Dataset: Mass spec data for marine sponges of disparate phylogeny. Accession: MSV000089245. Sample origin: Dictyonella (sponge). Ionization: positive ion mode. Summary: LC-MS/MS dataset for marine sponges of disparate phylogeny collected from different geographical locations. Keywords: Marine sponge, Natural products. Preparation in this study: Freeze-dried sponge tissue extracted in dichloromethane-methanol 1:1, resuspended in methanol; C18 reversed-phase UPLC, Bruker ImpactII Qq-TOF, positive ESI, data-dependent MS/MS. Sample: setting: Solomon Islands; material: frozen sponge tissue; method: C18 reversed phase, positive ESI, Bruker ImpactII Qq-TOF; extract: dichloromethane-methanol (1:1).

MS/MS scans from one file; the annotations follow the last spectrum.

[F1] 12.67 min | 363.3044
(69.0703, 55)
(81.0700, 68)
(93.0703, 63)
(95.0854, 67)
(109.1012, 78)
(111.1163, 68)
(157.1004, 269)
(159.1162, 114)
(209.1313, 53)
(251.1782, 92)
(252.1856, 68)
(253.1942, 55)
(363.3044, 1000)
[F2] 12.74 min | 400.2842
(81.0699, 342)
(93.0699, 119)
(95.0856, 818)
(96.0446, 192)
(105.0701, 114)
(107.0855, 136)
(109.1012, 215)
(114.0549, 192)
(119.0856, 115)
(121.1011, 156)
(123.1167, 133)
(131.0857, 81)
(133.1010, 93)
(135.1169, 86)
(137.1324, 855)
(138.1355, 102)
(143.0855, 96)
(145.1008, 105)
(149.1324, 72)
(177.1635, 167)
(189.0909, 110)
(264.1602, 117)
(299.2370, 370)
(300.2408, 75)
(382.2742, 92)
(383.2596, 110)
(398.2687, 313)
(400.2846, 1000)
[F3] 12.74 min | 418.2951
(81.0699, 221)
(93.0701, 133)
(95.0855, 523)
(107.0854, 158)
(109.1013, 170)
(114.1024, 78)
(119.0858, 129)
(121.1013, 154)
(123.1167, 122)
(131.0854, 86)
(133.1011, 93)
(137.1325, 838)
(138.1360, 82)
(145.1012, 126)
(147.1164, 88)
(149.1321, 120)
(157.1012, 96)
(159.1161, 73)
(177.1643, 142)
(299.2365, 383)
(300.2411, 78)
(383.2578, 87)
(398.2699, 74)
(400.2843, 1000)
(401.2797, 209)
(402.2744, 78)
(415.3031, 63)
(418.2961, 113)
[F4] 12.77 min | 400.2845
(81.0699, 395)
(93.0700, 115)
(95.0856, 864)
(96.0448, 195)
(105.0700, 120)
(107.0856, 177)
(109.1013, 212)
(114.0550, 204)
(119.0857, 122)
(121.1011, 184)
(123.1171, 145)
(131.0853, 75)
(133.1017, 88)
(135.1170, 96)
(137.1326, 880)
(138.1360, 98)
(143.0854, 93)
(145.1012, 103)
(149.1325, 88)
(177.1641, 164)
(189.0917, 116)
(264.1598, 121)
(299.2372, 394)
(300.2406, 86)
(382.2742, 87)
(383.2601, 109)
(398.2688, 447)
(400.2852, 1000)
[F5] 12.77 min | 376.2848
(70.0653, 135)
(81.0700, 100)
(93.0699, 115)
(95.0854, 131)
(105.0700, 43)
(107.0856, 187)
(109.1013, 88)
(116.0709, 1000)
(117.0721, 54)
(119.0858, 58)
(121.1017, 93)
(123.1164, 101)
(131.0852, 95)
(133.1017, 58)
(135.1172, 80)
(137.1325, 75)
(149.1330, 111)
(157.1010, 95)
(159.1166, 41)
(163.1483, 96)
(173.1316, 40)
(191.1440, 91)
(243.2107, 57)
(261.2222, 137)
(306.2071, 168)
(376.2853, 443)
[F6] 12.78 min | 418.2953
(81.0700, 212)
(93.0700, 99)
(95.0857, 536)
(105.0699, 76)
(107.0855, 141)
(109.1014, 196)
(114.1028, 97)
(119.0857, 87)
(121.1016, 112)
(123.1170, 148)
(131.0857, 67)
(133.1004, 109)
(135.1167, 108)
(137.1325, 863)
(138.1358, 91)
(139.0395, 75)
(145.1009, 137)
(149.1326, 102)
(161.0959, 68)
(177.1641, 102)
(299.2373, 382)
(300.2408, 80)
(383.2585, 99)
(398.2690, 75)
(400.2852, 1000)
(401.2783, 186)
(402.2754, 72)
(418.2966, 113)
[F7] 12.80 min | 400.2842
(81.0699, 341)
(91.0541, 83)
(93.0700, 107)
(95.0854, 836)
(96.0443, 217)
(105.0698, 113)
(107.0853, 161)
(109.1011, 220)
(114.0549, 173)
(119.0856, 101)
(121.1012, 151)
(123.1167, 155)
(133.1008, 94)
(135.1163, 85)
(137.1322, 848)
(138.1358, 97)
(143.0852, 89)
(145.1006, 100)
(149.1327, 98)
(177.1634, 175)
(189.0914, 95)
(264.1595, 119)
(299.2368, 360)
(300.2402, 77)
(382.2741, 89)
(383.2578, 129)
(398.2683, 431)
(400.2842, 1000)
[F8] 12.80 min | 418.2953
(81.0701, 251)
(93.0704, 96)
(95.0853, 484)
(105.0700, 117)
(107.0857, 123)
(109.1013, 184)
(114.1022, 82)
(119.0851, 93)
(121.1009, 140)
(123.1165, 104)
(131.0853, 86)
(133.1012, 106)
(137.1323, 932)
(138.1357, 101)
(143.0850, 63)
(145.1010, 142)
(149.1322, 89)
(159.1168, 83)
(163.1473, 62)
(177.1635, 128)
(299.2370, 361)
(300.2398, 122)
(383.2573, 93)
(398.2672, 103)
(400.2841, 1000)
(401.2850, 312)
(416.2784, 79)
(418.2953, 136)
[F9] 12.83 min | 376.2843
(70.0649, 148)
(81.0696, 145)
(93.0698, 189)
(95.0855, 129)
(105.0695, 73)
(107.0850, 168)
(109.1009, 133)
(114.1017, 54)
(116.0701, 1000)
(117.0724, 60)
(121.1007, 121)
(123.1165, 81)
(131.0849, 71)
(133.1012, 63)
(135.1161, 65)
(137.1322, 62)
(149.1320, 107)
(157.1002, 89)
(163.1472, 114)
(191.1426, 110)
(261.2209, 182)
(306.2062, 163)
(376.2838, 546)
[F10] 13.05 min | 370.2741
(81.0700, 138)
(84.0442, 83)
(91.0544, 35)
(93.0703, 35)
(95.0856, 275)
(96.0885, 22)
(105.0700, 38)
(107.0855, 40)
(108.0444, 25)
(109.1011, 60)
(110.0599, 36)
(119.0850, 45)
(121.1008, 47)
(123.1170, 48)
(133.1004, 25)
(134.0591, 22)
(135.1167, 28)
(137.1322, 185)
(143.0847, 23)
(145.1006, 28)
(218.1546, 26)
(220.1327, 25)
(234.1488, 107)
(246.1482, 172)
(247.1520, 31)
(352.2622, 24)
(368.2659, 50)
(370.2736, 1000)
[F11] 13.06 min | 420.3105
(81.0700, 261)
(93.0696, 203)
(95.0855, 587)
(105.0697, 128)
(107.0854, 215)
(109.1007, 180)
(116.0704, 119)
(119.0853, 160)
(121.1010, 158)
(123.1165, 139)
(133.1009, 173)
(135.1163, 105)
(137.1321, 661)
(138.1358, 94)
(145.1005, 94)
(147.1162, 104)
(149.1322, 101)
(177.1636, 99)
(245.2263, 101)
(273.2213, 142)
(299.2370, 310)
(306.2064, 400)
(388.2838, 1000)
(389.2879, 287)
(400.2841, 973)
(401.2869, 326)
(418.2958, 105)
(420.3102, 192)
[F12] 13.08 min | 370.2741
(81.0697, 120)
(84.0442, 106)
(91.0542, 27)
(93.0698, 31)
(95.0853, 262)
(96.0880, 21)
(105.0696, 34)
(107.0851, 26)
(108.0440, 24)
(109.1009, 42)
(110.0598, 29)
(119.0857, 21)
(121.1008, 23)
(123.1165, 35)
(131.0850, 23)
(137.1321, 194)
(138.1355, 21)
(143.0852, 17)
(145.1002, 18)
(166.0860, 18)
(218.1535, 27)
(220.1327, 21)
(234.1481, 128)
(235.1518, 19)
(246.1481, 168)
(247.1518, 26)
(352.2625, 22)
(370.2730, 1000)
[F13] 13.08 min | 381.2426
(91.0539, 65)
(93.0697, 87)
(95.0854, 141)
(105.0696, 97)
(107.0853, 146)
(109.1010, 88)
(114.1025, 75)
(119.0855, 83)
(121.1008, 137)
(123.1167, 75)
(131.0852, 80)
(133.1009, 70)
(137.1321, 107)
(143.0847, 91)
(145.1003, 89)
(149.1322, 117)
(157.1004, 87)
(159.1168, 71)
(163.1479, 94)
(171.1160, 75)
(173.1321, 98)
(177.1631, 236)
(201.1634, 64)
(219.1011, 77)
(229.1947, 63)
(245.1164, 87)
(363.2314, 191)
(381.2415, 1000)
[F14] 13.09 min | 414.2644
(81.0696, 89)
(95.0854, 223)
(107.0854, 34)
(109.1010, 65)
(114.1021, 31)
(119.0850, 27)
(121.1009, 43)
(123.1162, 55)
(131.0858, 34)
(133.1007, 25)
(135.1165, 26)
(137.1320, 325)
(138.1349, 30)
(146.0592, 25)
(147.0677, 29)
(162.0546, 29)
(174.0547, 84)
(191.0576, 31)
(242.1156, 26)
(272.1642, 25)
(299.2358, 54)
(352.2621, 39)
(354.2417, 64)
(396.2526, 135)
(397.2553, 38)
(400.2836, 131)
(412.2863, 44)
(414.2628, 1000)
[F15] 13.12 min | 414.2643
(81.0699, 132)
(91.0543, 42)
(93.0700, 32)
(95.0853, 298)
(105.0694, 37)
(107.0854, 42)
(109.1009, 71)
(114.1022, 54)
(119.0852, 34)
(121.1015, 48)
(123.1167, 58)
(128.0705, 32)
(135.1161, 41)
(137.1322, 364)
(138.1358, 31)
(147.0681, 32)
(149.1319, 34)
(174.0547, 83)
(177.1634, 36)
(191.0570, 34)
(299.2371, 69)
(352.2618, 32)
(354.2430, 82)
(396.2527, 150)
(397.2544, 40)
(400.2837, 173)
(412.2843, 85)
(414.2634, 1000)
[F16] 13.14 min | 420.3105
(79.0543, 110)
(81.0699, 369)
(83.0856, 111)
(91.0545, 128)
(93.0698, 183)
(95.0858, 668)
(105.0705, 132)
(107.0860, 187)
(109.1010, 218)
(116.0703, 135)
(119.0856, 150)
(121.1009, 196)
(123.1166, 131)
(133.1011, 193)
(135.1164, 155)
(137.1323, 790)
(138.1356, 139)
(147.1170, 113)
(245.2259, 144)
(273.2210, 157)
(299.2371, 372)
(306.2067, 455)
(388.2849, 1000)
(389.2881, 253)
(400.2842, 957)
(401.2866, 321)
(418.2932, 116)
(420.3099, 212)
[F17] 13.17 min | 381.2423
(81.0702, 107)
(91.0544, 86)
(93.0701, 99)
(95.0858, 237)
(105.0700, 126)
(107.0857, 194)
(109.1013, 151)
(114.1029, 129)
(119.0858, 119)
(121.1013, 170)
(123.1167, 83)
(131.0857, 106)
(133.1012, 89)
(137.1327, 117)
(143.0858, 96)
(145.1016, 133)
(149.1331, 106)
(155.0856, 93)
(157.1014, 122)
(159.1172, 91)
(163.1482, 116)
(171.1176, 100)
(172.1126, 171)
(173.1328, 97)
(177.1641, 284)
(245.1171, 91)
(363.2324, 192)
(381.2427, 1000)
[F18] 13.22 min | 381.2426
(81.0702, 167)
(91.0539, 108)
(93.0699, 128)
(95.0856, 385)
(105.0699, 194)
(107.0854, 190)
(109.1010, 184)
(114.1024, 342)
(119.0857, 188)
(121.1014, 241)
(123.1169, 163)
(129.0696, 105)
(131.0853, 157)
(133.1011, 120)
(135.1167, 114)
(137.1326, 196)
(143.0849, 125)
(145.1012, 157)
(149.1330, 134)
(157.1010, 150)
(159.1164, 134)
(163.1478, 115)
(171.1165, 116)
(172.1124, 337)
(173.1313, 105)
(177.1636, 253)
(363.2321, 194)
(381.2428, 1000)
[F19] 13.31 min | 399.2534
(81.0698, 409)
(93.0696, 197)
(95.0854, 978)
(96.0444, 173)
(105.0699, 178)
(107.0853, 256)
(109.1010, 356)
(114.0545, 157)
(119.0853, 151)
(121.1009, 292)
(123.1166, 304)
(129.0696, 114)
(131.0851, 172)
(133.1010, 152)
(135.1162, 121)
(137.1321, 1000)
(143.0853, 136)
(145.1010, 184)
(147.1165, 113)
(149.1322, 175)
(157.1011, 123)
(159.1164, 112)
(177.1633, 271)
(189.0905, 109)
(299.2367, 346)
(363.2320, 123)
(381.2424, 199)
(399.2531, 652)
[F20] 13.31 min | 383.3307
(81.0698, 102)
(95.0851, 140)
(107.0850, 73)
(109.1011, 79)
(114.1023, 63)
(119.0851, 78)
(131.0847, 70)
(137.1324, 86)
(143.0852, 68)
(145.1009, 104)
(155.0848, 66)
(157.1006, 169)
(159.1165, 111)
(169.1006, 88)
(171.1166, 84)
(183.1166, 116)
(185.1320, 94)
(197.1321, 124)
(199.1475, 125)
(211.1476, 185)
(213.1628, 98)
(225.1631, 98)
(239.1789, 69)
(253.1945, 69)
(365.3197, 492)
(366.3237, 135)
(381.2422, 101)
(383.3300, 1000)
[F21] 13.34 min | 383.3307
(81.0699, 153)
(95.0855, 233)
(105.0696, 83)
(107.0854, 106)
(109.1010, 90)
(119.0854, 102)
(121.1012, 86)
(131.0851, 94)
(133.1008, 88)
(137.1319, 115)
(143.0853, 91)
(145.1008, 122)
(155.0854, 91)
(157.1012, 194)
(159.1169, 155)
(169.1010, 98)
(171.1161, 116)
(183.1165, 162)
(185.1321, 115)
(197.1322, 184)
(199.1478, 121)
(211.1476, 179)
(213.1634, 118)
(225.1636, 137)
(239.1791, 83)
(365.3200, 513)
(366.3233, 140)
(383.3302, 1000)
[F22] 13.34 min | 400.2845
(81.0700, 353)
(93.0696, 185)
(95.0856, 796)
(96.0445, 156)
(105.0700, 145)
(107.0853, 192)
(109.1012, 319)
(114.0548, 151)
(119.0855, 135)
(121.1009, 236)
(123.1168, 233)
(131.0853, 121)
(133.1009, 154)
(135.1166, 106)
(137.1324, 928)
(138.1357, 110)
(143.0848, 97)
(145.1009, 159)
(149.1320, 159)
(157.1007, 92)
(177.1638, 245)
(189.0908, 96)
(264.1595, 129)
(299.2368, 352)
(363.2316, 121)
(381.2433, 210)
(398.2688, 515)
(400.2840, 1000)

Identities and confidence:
F1 (363.3044): Best ion formula, uncertain: C27H39+.
Annotated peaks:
  69.0703: C5H9+
  81.0700: C6H9+
  93.0703: C7H9+
  95.0854: C7H11+
  109.1012: C8H13+
  111.1163: C8H15+
  157.1004: C12H13+
  159.1162: C12H15+
  209.1313: C16H17+
  251.1782: C19H23+
  253.1942: C19H25+
  363.3044: C27H39+ precursor
F2 (400.2842): Best ion formula, uncertain: C25H38NO3+. Possibly an in-source product of F3.
Annotated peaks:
  81.0699: C6H9+
  93.0699: C7H9+
  95.0856: C7H11+
  96.0446: C5H6NO+
  105.0701: C8H9+
  107.0855: C8H11+
  109.1012: C8H13+
  114.0549: C5H8NO2+
  119.0856: C9H11+
  131.0857: C10H11+
  133.1010: C10H13+
  135.1169: C10H15+
  143.0855: C11H11+
  145.1008: C11H13+
  149.1324: C11H17+
  177.1635: C13H21+
  189.0909: C12H13O2+
  264.1602: C15H22NO3+
  299.2370: C21H31O+
  382.2742: C25H36NO2+ (H2O lost)
  383.2596: C25H35O3+ (NH3 lost)
  400.2846: C25H38NO3+ precursor
F3 (418.2951): The ion is C25H40NO4+.
Annotated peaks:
  81.0699: C6H9+
  93.0701: C7H9+
  95.0855: C7H11+
  107.0854: C8H11+
  109.1013: C8H13+
  119.0858: C9H11+
  131.0854: C10H11+
  133.1011: C10H13+
  145.1012: C11H13+
  147.1164: C11H15+
  149.1321: C11H17+
  157.1012: C12H13+
  159.1161: C12H15+
  177.1643: C13H21+
  299.2365: C21H31O+
  383.2578: C25H35O3+ (H2O + NH3 lost)
  400.2843: C25H38NO3+ (H2O lost)
  418.2961: C25H40NO4+ precursor
F4 (400.2845): Best ion formula, uncertain: C25H38NO3+.
Annotated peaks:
  81.0699: C6H9+
  93.0700: C7H9+
  95.0856: C7H11+
  96.0448: C5H6NO+
  105.0700: C8H9+
  107.0856: C8H11+
  109.1013: C8H13+
  114.0550: C5H8NO2+
  119.0857: C9H11+
  131.0853: C10H11+
  133.1017: C10H13+
  135.1170: C10H15+
  143.0854: C11H11+
  145.1012: C11H13+
  149.1325: C11H17+
  177.1641: C13H21+
  189.0917: C12H13O2+
  264.1598: C15H22NO3+
  299.2372: C21H31O+
  382.2742: C25H36NO2+ (H2O lost)
  383.2601: C25H35O3+ (NH3 lost)
  400.2852: C25H38NO3+ precursor
F5 (376.2848): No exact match. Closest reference: FA 18:3 amide of norvaline ([M+H]+ 378.3003), shifted by -2.0157 (-H2). Ion C23H38NO3+, neutral C23H37NO3. The scaffold is a hypothesis.
Annotated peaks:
  70.0653: C4H8N+
  81.0700: C6H9+
  93.0699: C7H9+
  95.0854: C7H11+
  105.0700: C8H9+
  107.0856: C8H11+
  109.1013: C8H13+
  116.0709: C5H10NO2+
  119.0858: C9H11+
  131.0852: C10H11+
  133.1017: C10H13+
  135.1172: C10H15+
  149.1330: C11H17+
  157.1010: C12H13+
  159.1166: C12H15+
  163.1483: C12H19+
  173.1316: C13H17+
  243.2107: C18H27+
  261.2222: C18H29O+
  376.2853: C23H38NO3+ precursor
F6 (418.2953): The ion is C25H40NO4+.
Annotated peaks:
  81.0700: C6H9+
  93.0700: C7H9+
  95.0857: C7H11+
  105.0699: C8H9+
  107.0855: C8H11+
  109.1014: C8H13+
  119.0857: C9H11+
  131.0857: C10H11+
  133.1004: C10H13+
  135.1167: C10H15+
  139.0395: C7H7O3+
  145.1009: C11H13+
  149.1326: C11H17+
  161.0959: C11H13O+
  177.1641: C13H21+
  299.2373: C21H31O+
  383.2585: C25H35O3+ (H2O + NH3 lost)
  400.2852: C25H38NO3+ (H2O lost)
  418.2966: C25H40NO4+ precursor
F7 (400.2842): Best ion formula, uncertain: C25H38NO3+.
Annotated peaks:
  81.0699: C6H9+
  91.0541: C7H7+
  93.0700: C7H9+
  95.0854: C7H11+
  96.0443: C5H6NO+
  105.0698: C8H9+
  107.0853: C8H11+
  109.1011: C8H13+
  114.0549: C5H8NO2+
  119.0856: C9H11+
  133.1008: C10H13+
  135.1163: C10H15+
  143.0852: C11H11+
  145.1006: C11H13+
  149.1327: C11H17+
  177.1634: C13H21+
  189.0914: C12H13O2+
  264.1595: C15H22NO3+
  299.2368: C21H31O+
  382.2741: C25H36NO2+ (H2O lost)
  383.2578: C25H35O3+ (NH3 lost)
  400.2842: C25H38NO3+ precursor
F8 (418.2953): The ion is C25H40NO4+.
Annotated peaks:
  81.0701: C6H9+
  93.0704: C7H9+
  95.0853: C7H11+
  105.0700: C8H9+
  107.0857: C8H11+
  109.1013: C8H13+
  119.0851: C9H11+
  131.0853: C10H11+
  133.1012: C10H13+
  143.0850: C11H11+
  145.1010: C11H13+
  149.1322: C11H17+
  159.1168: C12H15+
  163.1473: C12H19+
  177.1635: C13H21+
  299.2370: C21H31O+
  383.2573: C25H35O3+ (H2O + NH3 lost)
  400.2841: C25H38NO3+ (H2O lost)
  418.2953: C25H40NO4+ precursor
F9 (376.2843): The ion is C23H38NO3+.
Annotated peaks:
  70.0649: C4H8N+
  81.0696: C6H9+
  93.0698: C7H9+
  95.0855: C7H11+
  105.0695: C8H9+
  107.0850: C8H11+
  109.1009: C8H13+
  116.0701: C5H10NO2+
  131.0849: C10H11+
  133.1012: C10H13+
  135.1161: C10H15+
  149.1320: C11H17+
  157.1002: C12H13+
  163.1472: C12H19+
  191.1426: C13H19O+
  261.2209: C18H29O+
  306.2062: C18H28NO3+ (C5H10 lost)
  376.2838: C23H38NO3+ precursor
F10 (370.2741): The ion is C24H36NO2+.
Annotated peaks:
  81.0700: C6H9+
  84.0442: C4H6NO+
  91.0544: C7H7+
  93.0703: C7H9+
  95.0856: C7H11+
  105.0700: C8H9+
  107.0855: C8H11+
  108.0444: C6H6NO+
  109.1011: C8H13+
  110.0599: C6H8NO+
  119.0850: C9H11+
  133.1004: C10H13+
  134.0591: C8H8NO+
  135.1167: C10H15+
  143.0847: C11H11+
  145.1006: C11H13+
  218.1546: C14H20NO+
  220.1327: C13H18NO2+
  234.1488: C14H20NO2+
  246.1482: C15H20NO2+
  352.2622: C24H34NO+ (H2O lost)
  370.2736: C24H36NO2+ precursor
F11 (420.3105): The ion is C25H42NO4+.
Annotated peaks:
  81.0700: C6H9+
  93.0696: C7H9+
  95.0855: C7H11+
  105.0697: C8H9+
  107.0854: C8H11+
  109.1007: C8H13+
  116.0704: C5H10NO2+
  119.0853: C9H11+
  133.1009: C10H13+
  135.1163: C10H15+
  145.1005: C11H13+
  147.1162: C11H15+
  149.1322: C11H17+
  177.1636: C13H21+
  245.2263: C18H29+
  273.2213: C19H29O+
  299.2370: C21H31O+
  306.2064: C18H28NO3+
  388.2838: C24H38NO3+ (CH4O lost)
  420.3102: C25H42NO4+ precursor
F12 (370.2741): The ion is C24H36NO2+.
Annotated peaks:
  81.0697: C6H9+
  84.0442: C4H6NO+
  91.0542: C7H7+
  93.0698: C7H9+
  95.0853: C7H11+
  105.0696: C8H9+
  107.0851: C8H11+
  108.0440: C6H6NO+
  109.1009: C8H13+
  110.0598: C6H8NO+
  119.0857: C9H11+
  131.0850: C10H11+
  143.0852: C11H11+
  145.1002: C11H13+
  166.0860: C9H12NO2+
  218.1535: C14H20NO+
  220.1327: C13H18NO2+
  234.1481: C14H20NO2+
  246.1481: C15H20NO2+
  352.2625: C24H34NO+ (H2O lost)
  370.2730: C24H36NO2+ precursor
F13 (381.2426): Best ion formula, uncertain: C25H33O3+.
Annotated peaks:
  91.0539: C7H7+
  93.0697: C7H9+
  95.0854: C7H11+
  105.0696: C8H9+
  107.0853: C8H11+
  109.1010: C8H13+
  119.0855: C9H11+
  131.0852: C10H11+
  133.1009: C10H13+
  143.0847: C11H11+
  145.1003: C11H13+
  149.1322: C11H17+
  157.1004: C12H13+
  159.1168: C12H15+
  163.1479: C12H19+
  171.1160: C13H15+
  173.1321: C13H17+
  177.1631: C13H21+
  201.1634: C15H21+
  219.1011: C13H15O3+
  229.1947: C17H25+
  245.1164: C15H17O3+
  363.2314: C25H31O2+ (H2O lost)
  381.2415: C25H33O3+ precursor
F14 (414.2644): The ion is C25H36NO4+.
Annotated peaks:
  81.0696: C6H9+
  95.0854: C7H11+
  107.0854: C8H11+
  109.1010: C8H13+
  119.0850: C9H11+
  131.0858: C10H11+
  133.1007: C10H13+
  135.1165: C10H15+
  146.0592: C9H8NO+
  162.0546: C9H8NO2+
  174.0547: C10H8NO2+
  242.1156: C15H16NO2+
  272.1642: C17H22NO2+
  299.2358: C21H31O+
  352.2621: C24H34NO+ (CH2O3 lost)
  354.2417: C23H32NO2+ (C2H4O2 lost)
  396.2526: C25H34NO3+ (H2O lost)
  414.2628: C25H36NO4+ precursor
F15 (414.2643): The ion is C25H36NO4+.
Annotated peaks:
  81.0699: C6H9+
  91.0543: C7H7+
  93.0700: C7H9+
  95.0853: C7H11+
  105.0694: C8H9+
  107.0854: C8H11+
  109.1009: C8H13+
  119.0852: C9H11+
  128.0705: C6H10NO2+
  135.1161: C10H15+
  149.1319: C11H17+
  174.0547: C10H8NO2+
  177.1634: C13H21+
  299.2371: C21H31O+
  352.2618: C24H34NO+ (CH2O3 lost)
  354.2430: C23H32NO2+ (C2H4O2 lost)
  396.2527: C25H34NO3+ (H2O lost)
  414.2634: C25H36NO4+ precursor
F16 (420.3105): The ion is C25H42NO4+.
Annotated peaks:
  79.0543: C6H7+
  81.0699: C6H9+
  83.0856: C6H11+
  91.0545: C7H7+
  93.0698: C7H9+
  95.0858: C7H11+
  105.0705: C8H9+
  107.0860: C8H11+
  109.1010: C8H13+
  116.0703: C5H10NO2+
  119.0856: C9H11+
  133.1011: C10H13+
  135.1164: C10H15+
  147.1170: C11H15+
  245.2259: C18H29+
  273.2210: C19H29O+
  299.2371: C21H31O+
  306.2067: C18H28NO3+
  388.2849: C24H38NO3+ (CH4O lost)
  420.3099: C25H42NO4+ precursor
F17 (381.2423): The ion is C25H33O3+.
Annotated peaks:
  81.0702: C6H9+
  91.0544: C7H7+
  93.0701: C7H9+
  95.0858: C7H11+
  105.0700: C8H9+
  107.0857: C8H11+
  109.1013: C8H13+
  119.0858: C9H11+
  131.0857: C10H11+
  133.1012: C10H13+
  143.0858: C11H11+
  145.1016: C11H13+
  149.1331: C11H17+
  155.0856: C12H11+
  157.1014: C12H13+
  159.1172: C12H15+
  163.1482: C12H19+
  171.1176: C13H15+
  173.1328: C13H17+
  177.1641: C13H21+
  245.1171: C15H17O3+
  363.2324: C25H31O2+ (H2O lost)
  381.2427: C25H33O3+ precursor
F18 (381.2426): The ion is C25H33O3+.
Annotated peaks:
  81.0702: C6H9+
  91.0539: C7H7+
  93.0699: C7H9+
  95.0856: C7H11+
  105.0699: C8H9+
  107.0854: C8H11+
  109.1010: C8H13+
  119.0857: C9H11+
  129.0696: C10H9+
  131.0853: C10H11+
  133.1011: C10H13+
  135.1167: C10H15+
  143.0849: C11H11+
  145.1012: C11H13+
  149.1330: C11H17+
  157.1010: C12H13+
  159.1164: C12H15+
  163.1478: C12H19+
  171.1165: C13H15+
  173.1313: C13H17+
  177.1636: C13H21+
  363.2321: C25H31O2+ (H2O lost)
  381.2428: C25H33O3+ precursor
F19 (399.2534): The ion is C25H35O4+. Class: Prenol lipids.
Possible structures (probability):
  manoalide, CC(=CCCC1=CCC(C2=CC(=O)OC2O)OC1O)CCC1=C(C)CCCC1(C)C as [M+H-H2O]+ 0.17
  CC(=CCCC(C=O)=CCC(O)C1=CC(=O)OC1O)CCC1=C(C)CCCC1(C)C as [M+H-H2O]+ 0.04
  CC(=CCCC1=CCC2OC1OC1OC(=O)C=C21)CCC1=C(C)CCCC1(C)C as [M+H]+ 0.04
  CC(C)=CCCC(C)=CCCC(C)=CCCC1=CCC2OC1OC1OC(=O)C=C21 as [M+H]+ 0.03
  not listed 0.72
Annotated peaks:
  81.0698: C6H9+
  93.0696: C7H9+
  95.0854: C7H11+
  105.0699: C8H9+
  107.0853: C8H11+
  109.1010: C8H13+
  119.0853: C9H11+
  129.0696: C10H9+
  131.0851: C10H11+
  133.1010: C10H13+
  135.1162: C10H15+
  143.0853: C11H11+
  145.1010: C11H13+
  147.1165: C11H15+
  149.1322: C11H17+
  157.1011: C12H13+
  159.1164: C12H15+
  177.1633: C13H21+
  189.0905: C12H13O2+
  299.2367: C21H31O+
  363.2320: C25H31O2+ (2 H2O lost)
  381.2424: C25H33O3+ (H2O lost)
  399.2531: C25H35O4+ precursor
F20 (383.3307): The ion is C27H43O+. Class: Steroids and steroid derivatives.
Possible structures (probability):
  CC(C)CCCC(C)C1CC=C2C3=C(CCC21C)C1(C)CCC(O)CC1=CC3 as [M+H]+ 0.08
  CC(C)CCCC(C)C1CCC2C3C(O)C=C4CC(O)CCC4(C)C3CC(O)C12C as [M+H-2H2O]+ 0.06
  not listed 0.86
Annotated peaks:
  81.0698: C6H9+
  95.0851: C7H11+
  107.0850: C8H11+
  109.1011: C8H13+
  119.0851: C9H11+
  131.0847: C10H11+
  143.0852: C11H11+
  145.1009: C11H13+
  155.0848: C12H11+
  157.1006: C12H13+
  159.1165: C12H15+
  169.1006: C13H13+
  171.1166: C13H15+
  183.1166: C14H15+
  185.1320: C14H17+
  197.1321: C15H17+
  199.1475: C15H19+
  211.1476: C16H19+
  213.1628: C16H21+
  225.1631: C17H21+
  239.1789: C18H23+
  253.1945: C19H25+
  365.3197: C27H41+ (H2O lost)
  383.3300: C27H43O+ precursor
F21 (383.3307): The ion is C27H43O+. Class: Steroids and steroid derivatives.
Annotated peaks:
  81.0699: C6H9+
  95.0855: C7H11+
  105.0696: C8H9+
  107.0854: C8H11+
  109.1010: C8H13+
  119.0854: C9H11+
  131.0851: C10H11+
  133.1008: C10H13+
  143.0853: C11H11+
  145.1008: C11H13+
  155.0854: C12H11+
  157.1012: C12H13+
  159.1169: C12H15+
  169.1010: C13H13+
  171.1161: C13H15+
  183.1165: C14H15+
  185.1321: C14H17+
  197.1322: C15H17+
  199.1478: C15H19+
  211.1476: C16H19+
  213.1634: C16H21+
  225.1636: C17H21+
  239.1791: C18H23+
  365.3200: C27H41+ (H2O lost)
  383.3302: C27H43O+ precursor
F22 (400.2845): Best ion formula, uncertain: C25H38NO3+.
Annotated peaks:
  81.0700: C6H9+
  93.0696: C7H9+
  95.0856: C7H11+
  96.0445: C5H6NO+
  105.0700: C8H9+
  107.0853: C8H11+
  109.1012: C8H13+
  114.0548: C5H8NO2+
  119.0855: C9H11+
  131.0853: C10H11+
  133.1009: C10H13+
  135.1166: C10H15+
  143.0848: C11H11+
  145.1009: C11H13+
  149.1320: C11H17+
  157.1007: C12H13+
  177.1638: C13H21+
  189.0908: C12H13O2+
  264.1595: C15H22NO3+
  299.2368: C21H31O+
  400.2840: C25H38NO3+ precursor
